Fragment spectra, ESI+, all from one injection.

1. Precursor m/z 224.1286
58.0661; 118 C3H8N+ | 60.0816; 79 C3H10N+ | 67.0551; 37 C5H7+ | 71.0502; 31 C4H7O+ | 79.0550; 176 C6H7+ | 81.0343; 110 C5H5O+ | 81.0706; 54 C6H9+ | 83.0498; 39 C5H7O+ | 91.0550; 176 C7H7+ | 93.0706; 545 C7H9+ | 95.0498; 45 C6H7O+ | 95.0862; 23 C7H11+ | 107.0863; 23 C8H11+ | 109.1018; 21 | 119.0493; 90 C8H7O+ | 121.0654; 252 C8H9O+ | 123.0806; 22 C8H11O+ | 133.1019; 21 | 135.0928; 34 | 147.0921; 50 | 149.0966; 21 | 159.0919; 42 | 161.1078; 76 | 164.0712; 38 C9H10NO2+ (loss of C3H8O) | 165.0552; 459 C9H9O3+ (loss of C3H9N) | 166.0582; 60 | 167.0711; 68 C9H11O3+ (loss of C3H7N) | 177.1032; 22 | 178.0869; 36 C10H12NO2+ (loss of C2H6O) | 189.1028; 82 | 197.0963; 44 | 206.0819; 79 | 207.0651; 36 | 207.1136; 135 | 207.1373; 26 | 224.1287; 999 C12H18NO3+ precursor
What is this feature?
Ion formula C12H18NO3+; adduct and structure open. Elutes at 13.5 min.
Ranked candidates for C12H18NO3 [M]+: tyrosine betaine, C[N+](C)(C)C(Cc1ccc(O)cc1)C(=O)O 10%; C[N+](C)(C)CC(OC(=O)O)c1ccccc1 (in silico) 5%; other 85%

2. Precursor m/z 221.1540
57.0708; 265 C4H9+ | 58.0661; 801 | 67.0551; 223 C5H7+ | 69.0707; 239 C5H9+ | 79.0550; 325 C6H7+ | 81.0707; 694 C6H9+ | 91.0549; 777 C7H7+ | 93.0706; 642 C7H9+ | 95.0863; 554 C7H11+ | 105.0706; 739 C8H9+ | 107.0498; 251 C7H7O+ | 107.0862; 479 C8H11+ | 109.1018; 371 C8H13+ | 118.0422; 173 C8H6O+• | 119.0498; 981 C8H7O+ | 119.0862; 914 C9H11+ | 121.0654; 999 C8H9O+ | 121.1017; 207 C9H13+ | 123.0812; 178 C8H11O+ (loss of C6H10O) | 123.1175; 224 C9H15+ (loss of C5H6O2) | 133.1016; 470 C10H13+ (loss of C4H8O2) | 135.0445; 558 C8H7O2+ (loss of C6H14) | 135.1171; 453 C10H15+ (loss of C4H6O2) | 137.0965; 230 C9H13O+ (loss of C5H8O) | 138.0916; 534 | 147.1172; 323 C11H15+ (loss of C3H6O2) | 161.1329; 907 C12H17+ (loss of C2H4O2) | 162.1367; 180 | 163.0392; 294 | 175.1486; 436 C13H19+ (loss of CH2O2) | 178.1232; 710 | 185.1327; 215 C14H17+ (loss of 2 H2O) | 203.0826; 256 | 203.1436; 388 C14H19O+ (loss of H2O) | 203.1799; 306 | 221.1537; 835 C14H21O2+ precursor
Best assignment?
Ion formula C14H21O2+; adduct and structure open. Elutes at 13.7 min.

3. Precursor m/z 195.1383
67.0551; 175 C5H7+ | 69.0343; 61 C4H5O+ | 71.0863; 65 C5H11+ | 79.0551; 269 C6H7+ | 80.0501; 57 | 81.0707; 508 C6H9+ | 83.0498; 63 C5H7O+ | 89.0605; 271 | 91.0550; 109 C7H7+ | 93.0706; 654 C7H9+ | 94.0738; 65 | 95.0863; 380 C7H11+ | 98.9851; 99 | 107.0497; 96 C7H7O+ (loss of C5H12O) | 107.0861; 233 C8H11+ (loss of C4H8O2) | 111.0444; 71 C6H7O2+ (loss of C6H12) | 113.9643; 119 | 121.0658; 97 C8H9O+ (loss of C4H10O) | 121.1016; 77 C9H13+ (loss of C3H6O2) | 131.0858; 70 C10H11+ (loss of C2H8O2) | 131.9749; 123 | 133.1016; 142 C10H13+ (loss of C2H6O2) | 135.0443; 59 | 135.0813; 96 C9H11O+ (loss of C3H8O) | 135.1174; 999 C10H15+ (loss of C2H4O2) | 136.0760; 108 | 136.1206; 131 | 137.0961; 63 C9H13O+ (loss of C3H6O) | 149.1328; 170 C11H17+ (loss of CH2O2) | 150.0916; 155 | 159.1176; 125 C12H15+ (loss of 2 H2O) | 168.1023; 84 | 177.1025; 62 | 177.1279; 338 C12H17O+ (loss of H2O) | 178.0866; 171 | 195.1385; 256 C12H19O2+ precursor
Identity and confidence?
Ion formula C12H19O2+; adduct and structure open. Likely class: Lactones. Elutes at 13.7 min.

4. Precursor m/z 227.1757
55.0551; 96 C4H7+ | 67.0550; 59 C5H7+ | 69.0708; 121 C5H9+ | 71.0499; 81 C4H7O+ | 79.0549; 79 C6H7+ | 81.0341; 59 C5H5O+ | 81.0708; 128 C6H9+ | 83.0499; 28 | 83.0863; 107 C6H11+ | 84.0815; 30 | 91.0549; 62 C7H7+ | 93.0706; 91 C7H9+ | 95.0863; 104 C7H11+ | 96.0452; 104 C5H6NO+ | 96.0815; 182 C6H10N+ | 97.0654; 88 C6H9O+ | 97.1019; 29 | 100.1128; 999 C6H14N+ | 101.1161; 93 | 107.0861; 36 | 109.1019; 64 C8H13+ | 114.0921; 108 C6H12NO+ | 114.9617; 64 | 121.1017; 81 C9H13+ | 123.0808; 35 | 135.0924; 27 | 139.1122; 34 | 149.0714; 33 | 163.0871; 31 | 164.0706; 28 | 167.0703; 119 | 191.0820; 81 | 209.0924; 88 | 209.1684; 211 | 210.1685; 67 | 227.1778; 785 C12H23N2O2+ precursor
Which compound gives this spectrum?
Tentative composition C12H23N2O2+. Elutes at 13.7 min.

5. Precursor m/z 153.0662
58.0661; 50 | 59.0739; 62 | 67.0550; 29 | 71.0499; 37 | 71.9525; 39 | 79.0552; 61 C6H7+ (loss of CH2N2O2) | 80.0503; 151 C5H6N+ (loss of C2H3NO2) | 81.0342; 36 | 81.0706; 95 C6H9+ (loss of CN2O2) | 83.0610; 29 | 91.0548; 39 | 93.0706; 129 | 95.0497; 29 | 97.0653; 29 | 98.0609; 118 C5H8NO+ (loss of C2HNO) | 107.0610; 108 C6H7N2+ (loss of CH2O2) | 107.0861; 92 | 108.0450; 647 C6H6NO+ (loss of CH3NO) | 108.0817; 74 | 109.0290; 40 C6H5O2+ (loss of CH4N2) | 109.0766; 48 C6H9N2+ (loss of CO2) | 110.0607; 34 | 111.0445; 35 | 111.0558; 40 C5H7N2O+ (loss of C2H2O) | 111.0812; 79 | 112.0762; 40 | 125.0715; 367 C6H9N2O+ (loss of CO) | 126.0555; 999 C6H8NO2+ (loss of HCN) | 126.0917; 53 | 135.0556; 144 C7H7N2O+ (loss of H2O) | 135.0811; 29 | 135.0921; 137 | 135.1172; 45 | 136.0397; 33 | 136.0761; 235 | 153.0656; 255 C7H9N2O2+ precursor
Best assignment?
Ion formula C7H9N2O2+; adduct and structure open. Elutes at 13.7 min.

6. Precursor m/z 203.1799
67.0549; 104 C5H7+ | 69.0342; 117 | 69.0705; 120 C5H9+ | 72.0451; 118 | 81.0342; 109 | 81.0707; 201 C6H9+ | 84.0452; 233 | 85.0293; 250 | 91.0548; 211 C7H7+ | 93.0705; 132 C7H9+ | 95.0863; 424 C7H11+ | 97.0291; 119 | 98.0607; 133 | 105.0705; 480 C8H9+ (loss of C7H14) | 107.0863; 146 C8H11+ (loss of C7H12) | 108.0452; 150 | 109.1019; 267 C8H13+ (loss of C7H10) | 116.0710; 92 | 119.0861; 392 C9H11+ (loss of C6H12) | 121.1015; 164 C9H13+ (loss of C6H10) | 126.0555; 410 | 129.0705; 96 | 133.1016; 350 C10H13+ (loss of C5H10) | 138.0556; 94 | 144.0662; 463 | 145.1021; 140 C11H13+ (loss of C4H10) | 147.0808; 200 | 147.1173; 604 C11H15+ (loss of C4H8) | 148.1209; 106 | 161.1333; 195 C12H17+ (loss of C3H6) | 162.0767; 345 | 163.1123; 244 | 175.1485; 92 C13H19+ (loss of C2H4) | 176.0714; 125 | 186.0765; 173 | 203.1800; 999 C15H23+ precursor
Annotation?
Ion formula C15H23+; adduct and structure open. Elutes at 13.9 min.

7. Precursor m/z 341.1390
58.0659; 61 | 60.0453; 58 | 67.0551; 64 C5H7+ | 69.0706; 74 C5H9+ | 79.0548; 80 C6H7+ | 81.0705; 237 C6H9+ | 88.0402; 53 | 91.0548; 74 C7H7+ | 93.0707; 95 C7H9+ | 95.0862; 206 C7H11+ | 105.0705; 64 C8H9+ | 106.0506; 295 | 107.0492; 57 C7H7O+ | 107.0861; 63 C8H11+ | 109.1015; 56 C8H13+ | 123.0811; 69 C8H11O+ | 129.0701; 58 C10H9+ | 135.0811; 60 C9H11O+ | 137.0603; 356 C8H9O2+ | 167.0709; 185 C9H11O3+ | 175.0755; 61 C11H11O2+ | 177.0550; 89 C10H9O3+ | 187.0759; 253 C12H11O2+ | 221.0958; 68 | 240.0786; 64 C15H12O3+• | 248.0844; 64 C17H12O2+• | 249.0921; 55 C17H13O2+ (loss of C3H8O3) | 270.0883; 60 | 281.1174; 172 | 300.0998; 249 | 305.1755; 162 | 309.1125; 253 | 310.1159; 89 | 323.1846; 217 | 324.2176; 60 | 341.1391; 999 C20H21O5+ precursor
Best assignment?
Ion formula C20H21O5+; adduct and structure open. Elutes at 13.9 min.

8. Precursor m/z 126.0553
70.0659; 8 | 80.0503; 42 C5H6N+ (loss of CH2O2) | 81.0343; 29 C5H5O+ (loss of CH3NO) | 98.0608; 9 | 108.0450; 312 C6H6NO+ (loss of H2O) | 109.0290; 12 | 109.0483; 40 | 109.0768; 12 | 126.0555; 999 C6H8NO2+ precursor
Annotation?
Ion formula C6H8NO2+; adduct and structure open. Elutes at 13.9 min.

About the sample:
Organism: Cyrtopodium glutiniferum
Acquired on: Q Exactive Plus
Study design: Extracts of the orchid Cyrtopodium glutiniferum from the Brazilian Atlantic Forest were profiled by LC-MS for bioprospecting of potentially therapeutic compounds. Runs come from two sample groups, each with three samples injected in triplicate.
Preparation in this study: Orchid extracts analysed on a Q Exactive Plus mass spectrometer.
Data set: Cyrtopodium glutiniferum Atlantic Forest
